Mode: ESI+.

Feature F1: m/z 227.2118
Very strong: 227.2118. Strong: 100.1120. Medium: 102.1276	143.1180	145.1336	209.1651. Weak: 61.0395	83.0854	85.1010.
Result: Ion C13H27N2O+, likely [M+H]+ of C13H26N2O; structure open. Eluted at 14.9 min.
Peak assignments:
- 83.0854 C6H11+ (C7H16N2O lost)
- 85.1010 C6H13+ (C7H14N2O lost)
- 100.1120 C6H14N+ (C7H13NO lost)
- 102.1276 C6H16N+ (C7H11NO lost)
- 143.1180 C7H15N2O+ (C6H12 lost)
- 145.1336 C7H17N2O+ (C6H10 lost)
- 227.2118 C13H27N2O+ precursor
Structure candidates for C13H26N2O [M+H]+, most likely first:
- 1-cyclohexyl-3-(3-methylpentan-2-yl)urea, CCC(C)C(C)NC(=O)NC1CCCCC1, p=0.09
- 1-cyclohexyl-3-(3,3-dimethylbutan-2-yl)urea, CC(NC(=O)NC1CCCCC1)C(C)(C)C, p=0.06
- not listed, p=0.85

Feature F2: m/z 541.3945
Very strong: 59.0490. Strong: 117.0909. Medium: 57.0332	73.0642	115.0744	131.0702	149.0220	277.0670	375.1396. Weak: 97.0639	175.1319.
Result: Formula C27H56O10, ion [M+H]+. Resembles PPG (9) (CC(O)COC(C)COC(C)COC(C)COC(C)COC(C)COC(C)COC(C)COC(C)CO) but not peak for peak; possibly an isomer. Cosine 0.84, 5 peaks. Eluted at 14.2 min.
Peak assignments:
- 57.0332 C3H5O+
- 59.0490 C3H7O+
- 115.0744 C6H11O2+
- 117.0909 C6H13O2+
- 175.1319 C9H19O3+

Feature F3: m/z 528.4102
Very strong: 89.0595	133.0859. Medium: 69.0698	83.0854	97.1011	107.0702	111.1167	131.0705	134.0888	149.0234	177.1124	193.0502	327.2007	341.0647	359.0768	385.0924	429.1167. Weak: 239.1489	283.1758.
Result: Ion C26H58NO9+, likely [M+NH4]+ of C26H54O9; structure open. Eluted at 14.4 min.
Peak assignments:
- 69.0698 C5H9+
- 83.0854 C6H11+
- 89.0595 C4H9O2+
- 97.1011 C7H13+
- 107.0702 C4H11O3+
- 111.1167 C8H15+
- 131.0705 C6H11O3+
- 133.0859 C6H13O3+
- 149.0234 C8H5O3+
- 177.1124 C8H17O4+
- 239.1489 C10H23O6+
- 327.2007 C14H31O8+
Structure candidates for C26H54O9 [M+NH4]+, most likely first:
- CCCCCCCCCCC(O)COCCOCCOCCOCCOCCOCCOCCO, p=0.15
- OCCCCCCCCCCCCOCCOCCOCCOCCOCCOCCOCCO (in silico), p=0.05
- CCCCCCCCCCCC(O)OCCOCCOCCOCCOCCOCCOCCO (in silico), p=0.03
- not listed, p=0.77

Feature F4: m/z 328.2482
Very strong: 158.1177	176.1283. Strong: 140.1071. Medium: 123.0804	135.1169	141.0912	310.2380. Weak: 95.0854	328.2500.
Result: [M+H]+ of C18H33NO4; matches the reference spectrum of CC(C)CC1NC(=O)CCCCCCCC(C)OC(=O)CC1O. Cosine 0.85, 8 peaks. Eluted at 14.6 min.
Peak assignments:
- 123.0804 C8H11O+
- 135.1169 C10H15+ (C8H19NO4 lost)
- 140.1071 C8H14NO+ (C10H20O3 lost)
- 158.1177 C8H16NO2+ (C10H18O2 lost)
- 176.1283 C8H18NO3+ (C10H16O lost)
- 310.2380 C18H32NO3+ (H2O lost)
- 328.2500 C18H34NO4+ precursor

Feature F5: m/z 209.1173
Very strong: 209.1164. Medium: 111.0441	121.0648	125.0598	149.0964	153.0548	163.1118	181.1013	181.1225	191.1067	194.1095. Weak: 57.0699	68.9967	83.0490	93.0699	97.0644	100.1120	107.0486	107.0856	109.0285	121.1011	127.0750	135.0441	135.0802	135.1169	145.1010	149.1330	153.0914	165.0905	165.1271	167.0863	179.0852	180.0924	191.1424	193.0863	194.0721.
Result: Composition C12H17O3+; not identified further. Eluted at 15.0 min.
Peak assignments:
- 57.0699 C4H9+ (C8H8O3 lost)
- 68.9967 C3HO2+ (C9H16O lost)
- 83.0490 C5H7O+ (C7H10O2 lost)
- 93.0699 C7H9+ (C5H8O3 lost)
- 97.0644 C6H9O+ (C6H8O2 lost)
- 107.0486 C7H7O+ (C5H10O2 lost)
- 107.0856 C8H11+ (C4H6O3 lost)
- 109.0285 C6H5O2+ (C6H12O lost)
- 111.0441 C6H7O2+ (C6H10O lost)
- 121.0648 C8H9O+ (C4H8O2 lost)
- 121.1011 C9H13+ (C3H4O3 lost)
- 125.0598 C7H9O2+ (C5H8O lost)
- 127.0750 C7H11O2+ (C5H6O lost)
- 135.0441 C8H7O2+ (C4H10O lost)
- 135.0802 C9H11O+ (C3H6O2 lost)
- 135.1169 C10H15+ (C2H2O3 lost)
- 145.1010 C11H13+ (CH2O2 + H2O lost)
- 149.0964 C10H13O+ (C2H4O2 lost)
- 153.0548 C8H9O3+ (C4H8 lost)
- 153.0914 C9H13O2+ (C3H4O lost)
- 163.1118 C11H15O+ (CH2O2 lost)
- 165.0905 C10H13O2+ (C2H4O lost)
- 165.1271 C11H17O+ (CO2 lost)
- 181.1225 C11H17O2+ (CO lost)
- 191.1067 C12H15O2+ (H2O lost)
- 193.0863 C11H13O3+ (CH4 lost)
- 209.1164 C12H17O3+ precursor

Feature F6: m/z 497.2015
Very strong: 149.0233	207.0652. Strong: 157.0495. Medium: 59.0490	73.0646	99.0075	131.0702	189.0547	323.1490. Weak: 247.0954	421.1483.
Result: Composition C24H33O11+; not identified further. Eluted at 14.4 min.
Peak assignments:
- 59.0490 C3H7O+
- 73.0646 C4H9O+
- 99.0075 C4H3O3+
- 131.0702 C6H11O3+
- 149.0233 C8H5O3+
- 157.0495 C7H9O4+
- 189.0547 C11H9O3+
- 207.0652 C11H11O4+
- 247.0954 C14H15O4+
- 323.1490 C17H23O6+ (C7H10O5 lost)
- 421.1483 C21H25O9+ (C3H8O2 lost)

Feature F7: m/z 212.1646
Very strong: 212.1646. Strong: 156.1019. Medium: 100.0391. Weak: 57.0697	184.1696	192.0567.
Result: Composition C12H22NO2+; not identified further. Eluted at 14.9 min.
Peak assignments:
- 57.0697 C4H9+ (C8H13NO2 lost)
- 100.0391 C4H6NO2+ (C8H16 lost)
- 156.1019 C8H14NO2+ (C4H8 lost)
- 184.1696 C11H22NO+ (CO lost)
- 212.1646 C12H22NO2+ precursor
Structure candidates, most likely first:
- 4-(dibutylamino)-4-oxobutanoic acid, CCCCN(CCCC)C(=O)CCC(=O)O as [M+H-H2O]+, p=0.30
- 1-octylpyrrolidine-2,5-dione, CCCCCCCCN1C(=O)CCC1=O as [M+H]+, p=0.03
- not listed, p=0.67

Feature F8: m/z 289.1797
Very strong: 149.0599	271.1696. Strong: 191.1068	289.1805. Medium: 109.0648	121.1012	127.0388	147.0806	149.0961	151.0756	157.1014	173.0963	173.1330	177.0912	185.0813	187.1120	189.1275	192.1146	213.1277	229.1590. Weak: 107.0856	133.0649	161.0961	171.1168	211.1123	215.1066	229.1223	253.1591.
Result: Composition C18H25O3+; not identified further. Eluted at 14.6 min.
Peak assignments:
- 107.0856 C8H11+ (C10H14O3 lost)
- 109.0648 C7H9O+ (C11H16O2 lost)
- 121.1012 C9H13+ (C9H12O3 lost)
- 127.0388 C6H7O3+ (C12H18 lost)
- 133.0649 C9H9O+ (C9H16O2 lost)
- 147.0806 C10H11O+ (C8H14O2 lost)
- 149.0599 C9H9O2+ (C9H16O lost)
- 149.0961 C10H13O+ (C8H12O2 lost)
- 151.0756 C9H11O2+ (C9H14O lost)
- 157.1014 C12H13+ (C6H12O3 lost)
- 161.0961 C11H13O+ (C7H12O2 lost)
- 171.1168 C13H15+ (C5H10O3 lost)
- 173.0963 C12H13O+ (C6H12O2 lost)
- 173.1330 C13H17+ (C5H8O3 lost)
- 177.0912 C11H13O2+ (C7H12O lost)
- 187.1120 C13H15O+ (C5H10O2 lost)
- 189.1275 C13H17O+ (C5H8O2 lost)
- 191.1068 C12H15O2+ (C6H10O lost)
- 192.1146 C12H16O2+•
- 211.1123 C15H15O+ (C3H10O2 lost)
- 213.1277 C15H17O+ (C3H8O2 lost)
- 215.1066 C14H15O2+ (C4H10O lost)
- 229.1223 C15H17O2+ (C3H8O lost)
- 229.1590 C16H21O+ (C2H4O2 lost)
- 253.1591 C18H21O+ (2 H2O lost)
- 271.1696 C18H23O2+ (H2O lost)
- 289.1805 C18H25O3+ precursor

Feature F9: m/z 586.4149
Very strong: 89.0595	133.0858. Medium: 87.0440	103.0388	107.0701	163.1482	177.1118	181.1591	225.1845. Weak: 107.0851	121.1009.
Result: Ion C28H60NO11+, likely [M+NH4]+ of C28H56O11; structure open. Eluted at 14.6 min.
Peak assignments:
- 87.0440 C4H7O2+
- 89.0595 C4H9O2+
- 103.0388 C4H7O3+
- 107.0701 C4H11O3+
- 107.0851 C8H11+
- 121.1009 C9H13+
- 133.0858 C6H13O3+
- 163.1482 C12H19+
- 177.1118 C8H17O4+
- 181.1591 C12H21O+
- 225.1845 C14H25O2+

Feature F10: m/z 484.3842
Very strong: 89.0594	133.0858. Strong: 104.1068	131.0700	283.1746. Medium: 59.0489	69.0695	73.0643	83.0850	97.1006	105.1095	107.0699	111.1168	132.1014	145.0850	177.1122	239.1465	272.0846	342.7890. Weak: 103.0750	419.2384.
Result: Composition C24H54NO8+; not identified further. Eluted at 14.1 min.
Peak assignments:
- 59.0489 C3H7O+
- 69.0695 C5H9+
- 73.0643 C4H9O+
- 83.0850 C6H11+
- 89.0594 C4H9O2+
- 97.1006 C7H13+
- 103.0750 C5H11O2+
- 107.0699 C4H11O3+
- 111.1168 C8H15+
- 131.0700 C6H11O3+
- 133.0858 C6H13O3+
- 145.0850 C7H13O3+
- 177.1122 C8H17O4+
- 283.1746 C12H27O7+

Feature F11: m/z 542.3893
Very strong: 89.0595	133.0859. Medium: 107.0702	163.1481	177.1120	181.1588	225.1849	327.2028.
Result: Ion C26H56NO10+, likely [M+NH4]+ of C26H52O10; structure open. Eluted at 14.5 min.
Peak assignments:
- 89.0595 C4H9O2+
- 107.0702 C4H11O3+
- 133.0859 C6H13O3+
- 163.1481 C12H19+
- 177.1120 C8H17O4+
- 181.1588 C12H21O+
- 225.1849 C14H25O2+

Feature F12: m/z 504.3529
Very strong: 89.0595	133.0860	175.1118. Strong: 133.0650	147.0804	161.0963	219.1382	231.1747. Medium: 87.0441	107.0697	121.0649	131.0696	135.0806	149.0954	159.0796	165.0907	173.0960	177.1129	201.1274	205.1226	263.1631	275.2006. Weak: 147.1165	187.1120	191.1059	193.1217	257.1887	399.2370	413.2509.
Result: Ion C26H50NO8+, likely [M+NH4]+ of C26H46O8; structure open. Eluted at 14.7 min.
Peak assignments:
- 87.0441 C4H7O2+
- 89.0595 C4H9O2+
- 107.0697 C4H11O3+
- 121.0649 C8H9O+
- 131.0696 C6H11O3+
- 133.0650 C9H9O+
- 133.0860 C6H13O3+
- 135.0806 C9H11O+
- 147.0804 C10H11O+
- 147.1165 C11H15+
- 149.0954 C10H13O+
- 159.0796 C11H11O+
- 161.0963 C11H13O+
- 165.0907 C10H13O2+
- 173.0960 C12H13O+
- 175.1118 C12H15O+
- 187.1120 C13H15O+
- 191.1059 C12H15O2+
- 193.1217 C12H17O2+
- 201.1274 C14H17O+
- 205.1226 C13H17O2+
- 219.1382 C14H19O2+
- 231.1747 C16H23O+
- 257.1887 C18H25O+
- 263.1631 C16H23O3+
- 275.2006 C18H27O2+

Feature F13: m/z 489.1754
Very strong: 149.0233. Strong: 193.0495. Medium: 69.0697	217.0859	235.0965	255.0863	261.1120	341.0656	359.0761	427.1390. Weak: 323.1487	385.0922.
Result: Composition C25H29O10+; not identified further. Eluted at 14.9 min.
Peak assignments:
- 69.0697 C5H9+
- 149.0233 C8H5O3+
- 193.0495 C10H9O4+
- 217.0859 C13H13O3+
- 235.0965 C13H15O4+
- 255.0863 C12H15O6+
- 261.1120 C15H17O4+
- 323.1487 C17H23O6+ (C8H6O4 lost)
- 341.0656 C18H13O7+ (C7H16O3 lost)
- 359.0761 C18H15O8+ (C7H14O2 lost)
- 385.0922 C20H17O8+ (C5H12O2 lost)
- 427.1390 C23H23O8+ (C2H6O2 lost)

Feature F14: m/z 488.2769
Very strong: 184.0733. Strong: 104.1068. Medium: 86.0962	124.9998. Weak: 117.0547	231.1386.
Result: LPC 16:4, C24H42NO7P, [M+H]+; lysophosphatidylcholine by its class-specific fragments. The chain is known only by its carbons and double bonds. Eluted at 14.5 min.
Peak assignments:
- 86.0962 C5H12N+
- 104.1068 C5H14NO+
- 117.0547 C5H9O3+
- 124.9998 C2H6O4P+
- 184.0733 C5H15NO4P+
- 231.1386 C15H19O2+

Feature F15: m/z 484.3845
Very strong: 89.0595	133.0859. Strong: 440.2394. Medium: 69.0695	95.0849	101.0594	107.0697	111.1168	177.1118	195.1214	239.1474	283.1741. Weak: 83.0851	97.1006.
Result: Ion C24H54NO8+, likely [M+NH4]+ of C24H50O8; structure open. Eluted at 14.7 min.
Peak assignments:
- 69.0695 C5H9+
- 83.0851 C6H11+
- 89.0595 C4H9O2+
- 95.0849 C7H11+
- 97.1006 C7H13+
- 101.0594 C5H9O2+
- 107.0697 C4H11O3+
- 111.1168 C8H15+
- 133.0859 C6H13O3+
- 177.1118 C8H17O4+
- 283.1741 C12H27O7+
Structure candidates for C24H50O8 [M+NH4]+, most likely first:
- OCCCCCCCCCCCCOCCOCCOCCOCCOCCOCCO, p=0.26
- CCCCCCCCCCC(O)COCCOCCOCCOCCOCCOCCO, p=0.06
- not listed, p=0.68

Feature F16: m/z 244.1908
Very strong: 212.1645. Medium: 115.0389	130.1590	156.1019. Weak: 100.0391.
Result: Ion C13H26NO3+, likely [M+H]+ of C13H25NO3; structure open. Eluted at 14.9 min.
Peak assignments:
- 100.0391 C4H6NO2+ (C9H20O lost)
- 115.0389 C5H7O3+ (C8H19N lost)
- 130.1590 C8H20N+ (C5H6O3 lost)
- 156.1019 C8H14NO2+ (C5H12O lost)
- 212.1645 C12H22NO2+ (CH4O lost)
Structure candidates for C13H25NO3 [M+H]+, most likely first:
- methyl 4-[bis(2-methylpropyl)amino]-4-oxobutanoate, COC(=O)CCC(=O)N(CC(C)C)CC(C)C, p=0.24
- CCCCN(CCCC)C(=O)CCC(=O)OC (in silico), p=0.15
- not listed, p=0.61

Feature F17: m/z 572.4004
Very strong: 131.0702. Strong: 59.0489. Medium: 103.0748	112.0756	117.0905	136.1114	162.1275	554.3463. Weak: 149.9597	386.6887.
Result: Ion C27H58NO11+, likely [M+NH4]+ of C27H54O11; structure open. Eluted at 14.3 min.
Peak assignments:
- 59.0489 C3H7O+
- 103.0748 C5H11O2+
- 117.0905 C6H13O2+
- 131.0702 C6H11O3+
- 162.1275 C11H16N+
Structure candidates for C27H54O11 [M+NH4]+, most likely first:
- CC(O)COC(C)COC(C)COC(C)COC(C)COC(C)COC(C)COC(C)COC(C)C(=O)O (in silico), p=0.10
- CC(O)COC(C)COC(C)COC(C)C(=O)OC(C)COC(C)COC(C)COC(C)COC(C)CO, p=0.08
- CC(O)COC(C)COC(C)COC(C)COC(C)COC(C)COC(C)COC(C)COCCC(=O)O, p=0.07
- not listed, p=0.75

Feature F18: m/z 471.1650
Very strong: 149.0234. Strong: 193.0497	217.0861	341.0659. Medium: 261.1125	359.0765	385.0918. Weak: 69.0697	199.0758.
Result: Tentative composition C25H27O9+. Possibly formed in the source. Eluted at 14.9 min.
Peak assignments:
- 69.0697 C5H9+
- 149.0234 C8H5O3+
- 193.0497 C10H9O4+
- 199.0758 C13H11O2+
- 217.0861 C13H13O3+
- 261.1125 C15H17O4+
- 341.0659 C18H13O7+ (C7H14O2 lost)
- 359.0765 C18H15O8+ (C7H12O lost)
- 385.0918 C20H17O8+ (C5H10O lost)

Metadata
Source given for the study: environmental samples
Acquired on: Q Exactive
Preparation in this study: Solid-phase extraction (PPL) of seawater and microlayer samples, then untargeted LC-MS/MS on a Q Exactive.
Setting: seaspray mesocosm
Material: dissolved organic matter
Extract: solid-phase extraction (PPL)
Data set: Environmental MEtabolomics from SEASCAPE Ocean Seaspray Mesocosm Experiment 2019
